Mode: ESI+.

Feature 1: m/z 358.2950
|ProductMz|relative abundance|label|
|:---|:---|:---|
|57.0706|14|C4H9+|
|67.0548|20|C5H7+|
|69.0704|14|C5H9+|
|79.0546|17|C6H7+|
|81.0703|38|C6H9+|
|87.0444|100|C4H7O2+|
|88.0760|17|C4H10NO+|
|93.0702|19|C7H9+|
|95.0494|16|C6H7O+|
|95.0858|20|C7H11+|
|107.0857|20|C8H11+|
|109.0650|16|C7H9O+|
|121.1012|17|C9H13+|
|123.0805|40|C8H11O+|
|184.0729|18||
|204.1015|30||
|291.1943|15||
|298.3102|41||
Which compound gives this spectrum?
Ion formula C20H40NO4+; adduct and structure open. Confidence 0.96. Eluted at 6.4 min.

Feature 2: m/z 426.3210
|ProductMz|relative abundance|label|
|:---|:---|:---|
|55.0549|16|C4H7+|
|57.0706|39|C4H9+|
|59.0498|53|C3H7O+|
|60.0815|15|C3H10N+|
|69.0705|13|C5H9+|
|85.0287|45|C4H5O2+|
|86.0322|15||
|86.0968|46|C5H12N+|
|87.0445|12|C4H7O2+|
|89.0600|96||
|101.0964|12|C6H13O+|
|103.0756|14|C5H11O2+|
|104.1072|14|C5H14NO+|
|124.9999|22||
|133.0856|22||
|145.1220|19|C8H17O2+|
|184.0730|100||
|189.1482|11|C10H21O3+|
Annotation?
CAR 17:2;O, C24H43NO5, [M+H]+; acylcarnitine by its class-specific fragments. Eluted at 6.4 min.

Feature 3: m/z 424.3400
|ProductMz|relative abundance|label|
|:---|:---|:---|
|55.0550|6|C4H7+|
|57.0342|3||
|57.0705|1||
|60.0814|14|C3H10N+|
|67.0548|4|C5H7+|
|69.0704|6|C5H9+|
|79.0546|2||
|81.0702|3||
|83.0857|4||
|85.0288|100|C4H5O2+|
|86.0968|9|C5H12N+|
|93.0703|2||
|95.0858|3||
|97.1015|3||
|125.0001|5||
|144.1020|4||
|184.0732|22||
|424.3412|68|C25H46NO4+ (precursor)|
What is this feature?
Ion formula C25H46NO4+; adduct and structure open. Likely class: Fatty Acyls. Confidence 0.99. Eluted at 6.4 min.

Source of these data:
Organism: Papio
Acquired on: Q Exactive
Preparation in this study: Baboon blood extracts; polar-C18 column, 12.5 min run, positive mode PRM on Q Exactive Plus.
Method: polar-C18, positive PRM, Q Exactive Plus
Material: blood
Dataset: Massive UTEP BB Pos PRM 04192019
